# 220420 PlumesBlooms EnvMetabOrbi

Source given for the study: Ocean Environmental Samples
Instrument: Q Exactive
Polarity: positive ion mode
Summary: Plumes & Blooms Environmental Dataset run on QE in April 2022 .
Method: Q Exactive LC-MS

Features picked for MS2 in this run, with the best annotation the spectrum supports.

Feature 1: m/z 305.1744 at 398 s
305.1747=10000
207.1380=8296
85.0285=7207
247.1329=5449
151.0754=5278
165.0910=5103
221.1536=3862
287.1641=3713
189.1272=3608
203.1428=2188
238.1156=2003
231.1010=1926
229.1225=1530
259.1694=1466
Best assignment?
Ion formula C18H25O4+; adduct and structure open.
Assigned peaks: 85.0285 = C4H5O2+; 151.0754 = C9H11O2+; 165.0910 = C10H13O2+; 189.1272 = C13H17O+; 203.1428 = C14H19O+; 207.1380 = C13H19O2+ (C5H6O2 lost); 221.1536 = C14H21O2+ (C4H4O2 lost); 229.1225 = C15H17O2+ (C3H8O2 lost); 231.1010 = C14H15O3+ (C4H10O lost); 247.1329 = C15H19O3+ (C3H6O lost); 259.1694 = C17H23O2+ (CH2O2 lost); 287.1641 = C18H23O3+ (H2O lost); 305.1747 = C18H25O4+ precursor

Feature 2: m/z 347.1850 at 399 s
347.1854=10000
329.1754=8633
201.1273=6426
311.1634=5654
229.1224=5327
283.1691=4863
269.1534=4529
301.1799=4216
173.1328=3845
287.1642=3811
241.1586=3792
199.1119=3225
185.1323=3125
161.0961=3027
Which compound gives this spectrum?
Ion formula C20H27O5+; adduct and structure open.
Assigned peaks: 161.0961 = C11H13O+; 173.1328 = C13H17+; 185.1323 = C14H17+; 199.1119 = C14H15O+; 201.1273 = C14H17O+; 229.1224 = C15H17O2+; 241.1586 = C17H21O+; 269.1534 = C18H21O2+ (C2H6O3 lost); 283.1691 = C19H23O2+ (CH2O2 + H2O lost); 287.1642 = C18H23O3+ (C2H4O2 lost); 301.1799 = C19H25O3+ (CH2O2 lost); 311.1634 = C20H23O3+ (2 H2O lost); 329.1754 = C20H25O4+ (H2O lost); 347.1854 = C20H27O5+ precursor

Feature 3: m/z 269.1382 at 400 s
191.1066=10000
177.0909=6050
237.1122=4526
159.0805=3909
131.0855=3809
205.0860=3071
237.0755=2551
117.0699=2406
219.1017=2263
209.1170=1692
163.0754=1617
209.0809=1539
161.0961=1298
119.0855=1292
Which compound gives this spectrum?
C14H21O5+; most likely C14H20O5 as [M+H]+. No structure assigned.
Assigned peaks: 117.0699 = C9H9+; 119.0855 = C9H11+; 131.0855 = C10H11+; 159.0805 = C11H11O+; 161.0961 = C11H13O+; 163.0754 = C10H11O2+; 177.0909 = C11H13O2+ (C3H8O3 lost); 191.1066 = C12H15O2+ (C2H6O3 lost); 205.0860 = C12H13O3+ (C2H8O2 lost); 209.0809 = C11H13O4+ (C3H8O lost); 209.1170 = C12H17O3+ (C2H4O2 lost); 219.1017 = C13H15O3+ (CH6O2 lost); 237.1122 = C13H17O4+ (CH4O lost)

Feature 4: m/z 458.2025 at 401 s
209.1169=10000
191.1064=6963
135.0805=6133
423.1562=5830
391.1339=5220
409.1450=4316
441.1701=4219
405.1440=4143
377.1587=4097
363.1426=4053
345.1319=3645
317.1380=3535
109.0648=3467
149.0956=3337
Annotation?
Ion formula C21H32NO10+; adduct and structure open.
Assigned peaks: 109.0648 = C7H9O+; 135.0805 = C9H11O+; 149.0956 = C10H13O+; 191.1064 = C12H15O2+; 209.1169 = C12H17O3+; 317.1380 = C18H21O5+; 363.1426 = C19H23O7+ (C2H9NO3 lost); 377.1587 = C20H25O7+ (CH7NO3 lost)

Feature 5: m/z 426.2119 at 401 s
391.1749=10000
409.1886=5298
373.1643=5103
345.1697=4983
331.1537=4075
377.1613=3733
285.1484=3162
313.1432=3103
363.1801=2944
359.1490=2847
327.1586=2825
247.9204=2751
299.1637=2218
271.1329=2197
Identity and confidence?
C21H32NO8+; most likely C21H28O8 as [M+NH4]+. No structure assigned.
Assigned peaks: 285.1484 = C18H21O3+; 299.1637 = C19H23O3+; 313.1432 = C19H21O4+; 327.1586 = C20H23O4+ (CH9NO4 lost); 331.1537 = C19H23O5+ (C2H9NO3 lost); 345.1697 = C20H25O5+ (CH7NO3 lost); 359.1490 = C20H23O6+ (CH9NO2 lost); 363.1801 = C20H27O6+ (CH5NO2 lost); 373.1643 = C21H25O6+ (2 H2O + NH3 lost); 391.1749 = C21H27O7+ (H2O + NH3 lost)

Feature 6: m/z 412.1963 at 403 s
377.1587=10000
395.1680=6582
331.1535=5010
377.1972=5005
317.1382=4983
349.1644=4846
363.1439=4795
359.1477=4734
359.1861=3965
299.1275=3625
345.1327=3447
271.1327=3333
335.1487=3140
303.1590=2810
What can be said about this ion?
C20H30NO8+; most likely C20H26O8 as [M+NH4]+. No structure assigned.
Assigned peaks: 271.1327 = C17H19O3+; 299.1275 = C18H19O4+; 303.1590 = C18H23O4+; 317.1382 = C18H21O5+ (C2H9NO3 lost); 331.1535 = C19H23O5+ (CH7NO3 lost); 335.1487 = C18H23O6+ (C2H7NO2 lost); 345.1327 = C19H21O6+ (CH9NO2 lost); 349.1644 = C19H25O6+ (CH5NO2 lost); 363.1439 = C19H23O7+ (CH7NO lost); 377.1587 = C20H25O7+ (H2O + NH3 lost)

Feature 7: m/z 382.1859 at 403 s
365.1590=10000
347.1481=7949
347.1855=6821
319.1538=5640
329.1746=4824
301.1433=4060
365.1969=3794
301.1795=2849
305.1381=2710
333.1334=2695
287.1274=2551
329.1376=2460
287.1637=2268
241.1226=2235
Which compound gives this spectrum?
C19H28NO7+; most likely C19H24O7 as [M+NH4]+. No structure assigned.
Assigned peaks: 241.1226 = C16H17O2+; 287.1274 = C17H19O4+ (C2H9NO3 lost); 287.1637 = C18H23O3+ (CH5NO4 lost); 301.1433 = C18H21O4+ (CH7NO3 lost); 305.1381 = C17H21O5+ (C2H7NO2 lost); 319.1538 = C18H23O5+ (CH5NO2 lost); 329.1376 = C19H21O5+ (2 H2O + NH3 lost); 333.1334 = C18H21O6+ (CH7NO lost); 347.1481 = C19H23O6+ (H2O + NH3 lost); 365.1590 = C19H25O7+ (NH3 lost)

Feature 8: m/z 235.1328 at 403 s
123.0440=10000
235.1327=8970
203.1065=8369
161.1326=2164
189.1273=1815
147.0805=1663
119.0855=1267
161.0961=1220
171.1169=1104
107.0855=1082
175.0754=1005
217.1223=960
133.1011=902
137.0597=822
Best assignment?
Ion formula C14H19O3+; adduct and structure open.
Assigned peaks: 107.0855 = C8H11+; 119.0855 = C9H11+; 123.0440 = C7H7O2+; 133.1011 = C10H13+; 137.0597 = C8H9O2+ (C6H10O lost); 147.0805 = C10H11O+ (C4H8O2 lost); 161.0961 = C11H13O+ (C3H6O2 lost); 161.1326 = C12H17+ (C2H2O3 lost); 171.1169 = C13H15+ (CH2O2 + H2O lost); 175.0754 = C11H11O2+ (C3H8O lost); 189.1273 = C13H17O+ (CH2O2 lost); 203.1065 = C13H15O2+ (CH4O lost); 217.1223 = C14H17O2+ (H2O lost); 235.1327 = C14H19O3+ precursor

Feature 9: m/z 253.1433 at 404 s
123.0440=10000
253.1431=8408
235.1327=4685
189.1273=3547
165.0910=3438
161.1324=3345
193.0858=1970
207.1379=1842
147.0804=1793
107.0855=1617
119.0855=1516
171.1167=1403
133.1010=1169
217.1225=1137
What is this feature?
C14H21O4+; most likely C14H20O4 as [M+H]+. No structure assigned.
Assigned peaks: 107.0855 = C8H11+; 119.0855 = C9H11+; 123.0440 = C7H7O2+; 133.1010 = C10H13+; 147.0804 = C10H11O+; 161.1324 = C12H17+ (C2H4O4 lost); 165.0910 = C10H13O2+ (C4H8O2 lost); 171.1167 = C13H15+ (CH6O4 lost); 189.1273 = C13H17O+ (CH2O2 + H2O lost); 193.0858 = C11H13O3+ (C3H8O lost); 207.1379 = C13H19O2+ (CH2O2 lost); 217.1225 = C14H17O2+ (2 H2O lost); 235.1327 = C14H19O3+ (H2O lost); 253.1431 = C14H21O4+ precursor

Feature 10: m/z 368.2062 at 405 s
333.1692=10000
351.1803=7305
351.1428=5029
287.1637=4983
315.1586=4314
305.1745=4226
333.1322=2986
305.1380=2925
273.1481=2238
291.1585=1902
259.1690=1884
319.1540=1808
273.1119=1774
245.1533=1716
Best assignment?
C19H30NO6+; most likely C19H26O6 as [M+NH4]+. No structure assigned.
Assigned peaks: 245.1533 = C16H21O2+; 259.1690 = C17H23O2+; 273.1119 = C16H17O4+ (C3H13NO2 lost); 273.1481 = C17H21O3+ (C2H9NO3 lost); 287.1637 = C18H23O3+ (CH7NO3 lost); 291.1585 = C17H23O4+ (C2H7NO2 lost); 305.1380 = C17H21O5+ (C2H9NO lost); 305.1745 = C18H25O4+ (CH5NO2 lost); 315.1586 = C19H23O4+ (2 H2O + NH3 lost); 319.1540 = C18H23O5+ (CH7NO lost); 333.1692 = C19H25O5+ (H2O + NH3 lost); 351.1803 = C19H27O6+ (NH3 lost)

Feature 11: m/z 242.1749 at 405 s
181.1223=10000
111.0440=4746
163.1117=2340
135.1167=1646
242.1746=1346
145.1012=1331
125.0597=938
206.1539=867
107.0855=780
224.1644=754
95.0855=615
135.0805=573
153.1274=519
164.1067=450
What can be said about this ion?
Ion formula C13H24NO3+; adduct and structure open.
Assigned peaks: 95.0855 = C7H11+; 107.0855 = C8H11+; 111.0440 = C6H7O2+; 125.0597 = C7H9O2+; 135.1167 = C10H15+; 145.1012 = C11H13+ (C2H11NO3 lost); 153.1274 = C10H17O+ (C3H7NO2 lost); 163.1117 = C11H15O+ (C2H9NO2 lost); 164.1067 = C10H14NO+ (C3H10O2 lost); 181.1223 = C11H17O2+ (C2H7NO lost); 206.1539 = C13H20NO+ (2 H2O lost); 224.1644 = C13H22NO2+ (H2O lost); 242.1746 = C13H24NO3+ precursor

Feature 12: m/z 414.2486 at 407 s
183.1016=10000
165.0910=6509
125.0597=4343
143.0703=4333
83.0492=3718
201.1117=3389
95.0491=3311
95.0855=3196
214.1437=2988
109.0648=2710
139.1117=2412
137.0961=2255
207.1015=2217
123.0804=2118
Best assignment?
C21H36NO7+; most likely C21H35NO7 as [M+H]+. No structure assigned.
Assigned peaks: 83.0492 = C5H7O+; 95.0491 = C6H7O+; 95.0855 = C7H11+; 109.0648 = C7H9O+; 123.0804 = C8H11O+; 125.0597 = C7H9O2+; 137.0961 = C9H13O+; 139.1117 = C9H15O+; 143.0703 = C7H11O3+; 165.0910 = C10H13O2+; 183.1016 = C10H15O3+; 201.1117 = C10H17O4+; 207.1015 = C12H15O3+; 214.1437 = C11H20NO3+

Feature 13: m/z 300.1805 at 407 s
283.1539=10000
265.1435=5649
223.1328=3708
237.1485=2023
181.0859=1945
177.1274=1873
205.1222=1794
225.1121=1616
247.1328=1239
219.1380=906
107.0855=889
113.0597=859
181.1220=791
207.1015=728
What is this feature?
C15H26NO5+; most likely C15H22O5 as [M+NH4]+. No structure assigned.
Assigned peaks: 107.0855 = C8H11+; 113.0597 = C6H9O2+; 177.1274 = C12H17O+; 181.0859 = C10H13O3+; 181.1220 = C11H17O2+; 205.1222 = C13H17O2+ (C2H9NO3 lost); 207.1015 = C12H15O3+ (C3H11NO2 lost); 219.1380 = C14H19O2+ (CH7NO3 lost); 223.1328 = C13H19O3+ (C2H7NO2 lost); 225.1121 = C12H17O4+ (C3H9NO lost); 237.1485 = C14H21O3+ (CH5NO2 lost); 247.1328 = C15H19O3+ (2 H2O + NH3 lost); 265.1435 = C15H21O4+ (H2O + NH3 lost); 283.1539 = C15H23O5+ (NH3 lost)

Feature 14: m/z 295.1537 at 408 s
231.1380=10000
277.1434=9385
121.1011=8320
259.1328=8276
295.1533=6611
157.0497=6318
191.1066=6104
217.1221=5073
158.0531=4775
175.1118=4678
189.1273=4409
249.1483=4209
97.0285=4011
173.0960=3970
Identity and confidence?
C16H23O5+; most likely C16H22O5 as [M+H]+. No structure assigned.
Assigned peaks: 97.0285 = C5H5O2+; 121.1011 = C9H13+; 157.0497 = C7H9O4+; 173.0960 = C12H13O+; 175.1118 = C12H15O+; 189.1273 = C13H17O+; 191.1066 = C12H15O2+; 217.1221 = C14H17O2+ (C2H6O3 lost); 231.1380 = C15H19O2+ (CH2O2 + H2O lost); 249.1483 = C15H21O3+ (CH2O2 lost); 259.1328 = C16H19O3+ (2 H2O lost); 277.1434 = C16H21O4+ (H2O lost); 295.1533 = C16H23O5+ precursor

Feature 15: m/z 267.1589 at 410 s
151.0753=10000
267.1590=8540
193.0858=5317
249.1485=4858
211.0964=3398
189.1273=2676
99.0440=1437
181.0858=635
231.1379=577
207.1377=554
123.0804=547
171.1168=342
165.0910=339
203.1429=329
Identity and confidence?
Ion formula C15H23O4+; adduct and structure open.
Assigned peaks: 99.0440 = C5H7O2+; 123.0804 = C8H11O+; 151.0753 = C9H11O2+; 181.0858 = C10H13O3+ (C5H10O lost); 189.1273 = C13H17O+ (C2H6O3 lost); 193.0858 = C11H13O3+ (C4H10O lost); 207.1377 = C13H19O2+ (C2H4O2 lost); 211.0964 = C11H15O4+ (C4H8 lost); 231.1379 = C15H19O2+ (2 H2O lost); 249.1485 = C15H21O3+ (H2O lost); 267.1590 = C15H23O4+ precursor

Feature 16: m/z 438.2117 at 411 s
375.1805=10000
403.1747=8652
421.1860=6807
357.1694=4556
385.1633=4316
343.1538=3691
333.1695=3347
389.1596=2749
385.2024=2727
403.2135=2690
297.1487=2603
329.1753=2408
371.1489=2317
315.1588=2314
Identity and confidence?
C22H32NO8+; most likely C22H28O8 as [M+NH4]+. No structure assigned.
Assigned peaks: 297.1487 = C19H21O3+; 315.1588 = C19H23O4+; 329.1753 = C20H25O4+; 333.1695 = C19H25O5+; 343.1538 = C20H23O5+ (C2H9NO3 lost); 357.1694 = C21H25O5+ (CH7NO3 lost); 371.1489 = C21H23O6+ (CH9NO2 lost); 375.1805 = C21H27O6+ (CH5NO2 lost); 389.1596 = C21H25O7+ (CH7NO lost); 403.1747 = C22H27O7+ (H2O + NH3 lost); 421.1860 = C22H29O8+ (NH3 lost)

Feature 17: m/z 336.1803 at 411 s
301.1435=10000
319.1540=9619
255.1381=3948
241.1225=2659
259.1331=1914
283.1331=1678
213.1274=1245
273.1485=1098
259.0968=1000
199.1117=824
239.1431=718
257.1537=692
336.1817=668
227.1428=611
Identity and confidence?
C18H26NO5+; most likely C18H22O5 as [M+NH4]+. No structure assigned.
Assigned peaks: 199.1117 = C14H15O+; 213.1274 = C15H17O+; 227.1428 = C16H19O+; 239.1431 = C17H19O+ (CH7NO4 lost); 241.1225 = C16H17O2+ (C2H9NO3 lost); 255.1381 = C17H19O2+ (CH7NO3 lost); 257.1537 = C17H21O2+ (CH5NO3 lost); 259.0968 = C15H15O4+ (C3H11NO lost); 259.1331 = C16H19O3+ (C2H7NO2 lost); 273.1485 = C17H21O3+ (CH5NO2 lost); 283.1331 = C18H19O3+ (2 H2O + NH3 lost); 301.1435 = C18H21O4+ (H2O + NH3 lost); 319.1540 = C18H23O5+ (NH3 lost); 336.1817 = C18H26NO5+ precursor

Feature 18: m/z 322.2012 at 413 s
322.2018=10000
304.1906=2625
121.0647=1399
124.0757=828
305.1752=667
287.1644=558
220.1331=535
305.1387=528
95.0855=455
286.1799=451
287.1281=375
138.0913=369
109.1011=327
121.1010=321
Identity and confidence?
Ion formula C18H28NO4+; adduct and structure open.
Assigned peaks: 95.0855 = C7H11+; 109.1011 = C8H13+; 121.0647 = C8H9O+; 121.1010 = C9H13+; 124.0757 = C7H10NO+; 138.0913 = C8H12NO+; 220.1331 = C13H18NO2+; 286.1799 = C18H24NO2+ (2 H2O lost); 287.1644 = C18H23O3+ (H2O + NH3 lost); 304.1906 = C18H26NO3+ (H2O lost); 305.1752 = C18H25O4+ (NH3 lost); 322.2018 = C18H28NO4+ precursor

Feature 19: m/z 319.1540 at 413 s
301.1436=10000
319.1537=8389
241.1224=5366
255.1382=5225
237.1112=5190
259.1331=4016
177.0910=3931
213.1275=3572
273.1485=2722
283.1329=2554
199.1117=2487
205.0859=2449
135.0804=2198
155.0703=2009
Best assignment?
Ion formula C18H23O5+; adduct and structure open.
Assigned peaks: 135.0804 = C9H11O+; 155.0703 = C8H11O3+; 177.0910 = C11H13O2+; 199.1117 = C14H15O+; 205.0859 = C12H13O3+; 213.1275 = C15H17O+; 237.1112 = C13H17O4+ (C5H6O lost); 241.1224 = C16H17O2+ (C2H6O3 lost); 255.1382 = C17H19O2+ (CH2O2 + H2O lost); 259.1331 = C16H19O3+ (C2H4O2 lost); 273.1485 = C17H21O3+ (CH2O2 lost); 283.1329 = C18H19O3+ (2 H2O lost); 301.1436 = C18H21O4+ (H2O lost); 319.1537 = C18H23O5+ precursor

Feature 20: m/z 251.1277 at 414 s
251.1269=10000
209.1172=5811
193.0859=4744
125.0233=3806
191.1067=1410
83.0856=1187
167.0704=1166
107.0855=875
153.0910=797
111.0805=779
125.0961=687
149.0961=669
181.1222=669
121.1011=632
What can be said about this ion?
Ion formula C14H19O4+; adduct and structure open.
Assigned peaks: 83.0856 = C6H11+; 107.0855 = C8H11+; 111.0805 = C7H11O+; 121.1011 = C9H13+; 125.0233 = C6H5O3+; 125.0961 = C8H13O+; 149.0961 = C10H13O+; 153.0910 = C9H13O2+ (C5H6O2 lost); 167.0704 = C9H11O3+ (C5H8O lost); 181.1222 = C11H17O2+ (C3H2O2 lost); 191.1067 = C12H15O2+ (C2H4O2 lost); 193.0859 = C11H13O3+ (C3H6O lost); 209.1172 = C12H17O3+ (C2H2O lost); 251.1269 = C14H19O4+ precursor

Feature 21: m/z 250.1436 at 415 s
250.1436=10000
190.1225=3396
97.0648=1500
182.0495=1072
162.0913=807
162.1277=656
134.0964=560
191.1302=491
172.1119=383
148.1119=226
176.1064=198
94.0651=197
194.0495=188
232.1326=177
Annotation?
Ion formula C14H20NO3+; adduct and structure open.
Assigned peaks: 94.0651 = C6H8N+; 97.0648 = C6H9O+; 134.0964 = C9H12N+; 148.1119 = C10H14N+; 162.0913 = C10H12NO+ (C4H8O2 lost); 162.1277 = C11H16N+ (C3H4O3 lost); 172.1119 = C12H14N+ (C2H6O3 lost); 176.1064 = C11H14NO+ (C3H6O2 lost); 190.1225 = C12H16NO+ (C2H4O2 lost); 191.1302 = C12H17NO+•; 232.1326 = C14H18NO2+ (H2O lost); 250.1436 = C14H20NO3+ precursor

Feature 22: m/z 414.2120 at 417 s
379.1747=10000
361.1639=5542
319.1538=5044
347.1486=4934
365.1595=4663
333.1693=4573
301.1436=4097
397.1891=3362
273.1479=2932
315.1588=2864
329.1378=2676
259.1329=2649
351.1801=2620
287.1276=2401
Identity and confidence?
C20H32NO8+; most likely C20H28O8 as [M+NH4]+. No structure assigned.
Assigned peaks: 273.1479 = C17H21O3+; 287.1276 = C17H19O4+; 301.1436 = C18H21O4+; 315.1588 = C19H23O4+ (CH9NO4 lost); 319.1538 = C18H23O5+ (C2H9NO3 lost); 329.1378 = C19H21O5+ (CH11NO3 lost); 333.1693 = C19H25O5+ (CH7NO3 lost); 347.1486 = C19H23O6+ (CH9NO2 lost); 351.1801 = C19H27O6+ (CH5NO2 lost); 361.1639 = C20H25O6+ (2 H2O + NH3 lost); 365.1595 = C19H25O7+ (CH7NO lost); 379.1747 = C20H27O7+ (H2O + NH3 lost)

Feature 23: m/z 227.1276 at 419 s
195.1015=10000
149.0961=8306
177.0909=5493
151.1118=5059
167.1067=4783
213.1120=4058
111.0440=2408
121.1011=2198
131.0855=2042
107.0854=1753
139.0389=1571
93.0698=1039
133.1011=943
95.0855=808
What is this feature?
C12H19O4+; most likely C12H18O4 as [M+H]+. No structure assigned.
Assigned peaks: 93.0698 = C7H9+; 95.0855 = C7H11+; 107.0854 = C8H11+; 111.0440 = C6H7O2+; 121.1011 = C9H13+; 131.0855 = C10H11+ (C2H8O4 lost); 133.1011 = C10H13+ (C2H6O4 lost); 139.0389 = C7H7O3+ (C5H12O lost); 149.0961 = C10H13O+ (C2H6O3 lost); 151.1118 = C10H15O+ (C2H4O3 lost); 167.1067 = C10H15O2+ (C2H4O2 lost); 177.0909 = C11H13O2+ (CH6O2 lost); 195.1015 = C11H15O3+ (CH4O lost); 213.1120 = C11H17O4+ (CH2 lost)

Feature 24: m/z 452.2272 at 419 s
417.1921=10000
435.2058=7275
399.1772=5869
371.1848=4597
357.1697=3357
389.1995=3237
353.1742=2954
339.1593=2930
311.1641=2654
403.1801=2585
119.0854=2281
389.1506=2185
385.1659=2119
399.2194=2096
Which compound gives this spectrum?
C23H34NO8+; most likely C23H30O8 as [M+NH4]+. No structure assigned.
Assigned peaks: 119.0854 = C9H11+; 311.1641 = C20H23O3+; 339.1593 = C21H23O4+; 353.1742 = C22H25O4+ (CH9NO4 lost); 357.1697 = C21H25O5+ (C2H9NO3 lost); 371.1848 = C22H27O5+ (CH7NO3 lost); 417.1921 = C23H29O7+ (H2O + NH3 lost)

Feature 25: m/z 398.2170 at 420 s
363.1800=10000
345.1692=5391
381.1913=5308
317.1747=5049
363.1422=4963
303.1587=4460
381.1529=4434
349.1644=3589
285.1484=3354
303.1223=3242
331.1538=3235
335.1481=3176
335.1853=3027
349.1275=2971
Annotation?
C20H32NO7+; most likely C20H28O7 as [M+NH4]+. No structure assigned.
Assigned peaks: 285.1484 = C18H21O3+; 303.1223 = C17H19O5+ (C3H13NO2 lost); 303.1587 = C18H23O4+ (C2H9NO3 lost); 317.1747 = C19H25O4+ (CH7NO3 lost); 331.1538 = C19H23O5+ (CH9NO2 lost); 335.1481 = C18H23O6+ (C2H9NO lost); 335.1853 = C19H27O5+ (CH5NO2 lost); 345.1692 = C20H25O5+ (2 H2O + NH3 lost); 349.1644 = C19H25O6+ (CH7NO lost); 363.1800 = C20H27O6+ (H2O + NH3 lost); 381.1913 = C20H29O7+ (NH3 lost)

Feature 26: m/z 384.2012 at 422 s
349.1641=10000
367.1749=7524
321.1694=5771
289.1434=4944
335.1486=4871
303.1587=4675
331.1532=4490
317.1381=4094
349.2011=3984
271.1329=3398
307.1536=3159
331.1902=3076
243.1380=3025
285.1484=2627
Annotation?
C19H30NO7+; most likely C19H26O7 as [M+NH4]+. No structure assigned.
Assigned peaks: 243.1380 = C16H19O2+; 271.1329 = C17H19O3+; 285.1484 = C18H21O3+ (CH9NO4 lost); 289.1434 = C17H21O4+ (C2H9NO3 lost); 303.1587 = C18H23O4+ (CH7NO3 lost); 307.1536 = C17H23O5+ (C2H7NO2 lost); 317.1381 = C18H21O5+ (CH9NO2 lost); 321.1694 = C18H25O5+ (CH5NO2 lost); 331.1532 = C19H23O5+ (2 H2O + NH3 lost); 335.1486 = C18H23O6+ (CH7NO lost); 349.1641 = C19H25O6+ (H2O + NH3 lost); 367.1749 = C19H27O7+ (NH3 lost)

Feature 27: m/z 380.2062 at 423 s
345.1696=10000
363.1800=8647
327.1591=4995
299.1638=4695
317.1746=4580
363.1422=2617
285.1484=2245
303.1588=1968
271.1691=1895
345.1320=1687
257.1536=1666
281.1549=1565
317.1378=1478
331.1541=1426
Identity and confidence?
C20H30NO6+; most likely C20H26O6 as [M+NH4]+. No structure assigned.
Assigned peaks: 257.1536 = C17H21O2+; 271.1691 = C18H23O2+; 285.1484 = C18H21O3+ (C2H9NO3 lost); 299.1638 = C19H23O3+ (CH7NO3 lost); 303.1588 = C18H23O4+ (C2H7NO2 lost); 317.1378 = C18H21O5+ (C2H9NO lost); 317.1746 = C19H25O4+ (CH5NO2 lost); 327.1591 = C20H23O4+ (2 H2O + NH3 lost); 331.1541 = C19H23O5+ (CH7NO lost); 345.1696 = C20H25O5+ (H2O + NH3 lost); 363.1800 = C20H27O6+ (NH3 lost)

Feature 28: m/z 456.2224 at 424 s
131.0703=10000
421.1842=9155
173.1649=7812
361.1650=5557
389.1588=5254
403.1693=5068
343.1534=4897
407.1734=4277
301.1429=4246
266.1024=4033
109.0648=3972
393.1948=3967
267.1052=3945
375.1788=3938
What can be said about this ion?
Ion formula C22H34NO9+; adduct and structure open.
Assigned peaks: 109.0648 = C7H9O+; 131.0703 = C6H11O3+; 266.1024 = C13H16NO5+; 343.1534 = C20H23O5+; 361.1650 = C20H25O6+ (C2H9NO3 lost); 389.1588 = C21H25O7+ (CH9NO2 lost)

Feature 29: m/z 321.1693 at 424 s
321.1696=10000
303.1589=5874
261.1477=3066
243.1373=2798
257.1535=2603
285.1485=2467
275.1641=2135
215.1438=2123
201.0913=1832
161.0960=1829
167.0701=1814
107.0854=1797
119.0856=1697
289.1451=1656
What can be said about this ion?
Ion formula C18H25O5+; adduct and structure open.
Assigned peaks: 107.0854 = C8H11+; 119.0856 = C9H11+; 161.0960 = C11H13O+; 167.0701 = C9H11O3+; 201.0913 = C13H13O2+; 215.1438 = C15H19O+; 243.1373 = C16H19O2+ (C2H6O3 lost); 257.1535 = C17H21O2+ (CH2O2 + H2O lost); 261.1477 = C16H21O3+ (C2H4O2 lost); 275.1641 = C17H23O3+ (CH2O2 lost); 285.1485 = C18H21O3+ (2 H2O lost); 303.1589 = C18H23O4+ (H2O lost); 321.1696 = C18H25O5+ precursor

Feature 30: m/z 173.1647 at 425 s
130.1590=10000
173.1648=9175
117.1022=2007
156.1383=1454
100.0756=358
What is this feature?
C9H21N2O+; most likely C9H20N2O as [M+H]+. No structure assigned. Likely class: Organic carbonic acids and derivatives.
Ranked candidates for C9H20N2O [M+H]+: 1,1-dibutylurea, CCCCN(CCCC)C(N)=O 0.46; other 0.54
Assigned peaks: 117.1022 = C5H13N2O+ (C4H8 lost); 130.1590 = C8H20N+ (HNCO lost); 156.1383 = C9H18NO+ (NH3 lost); 173.1648 = C9H21N2O+ precursor
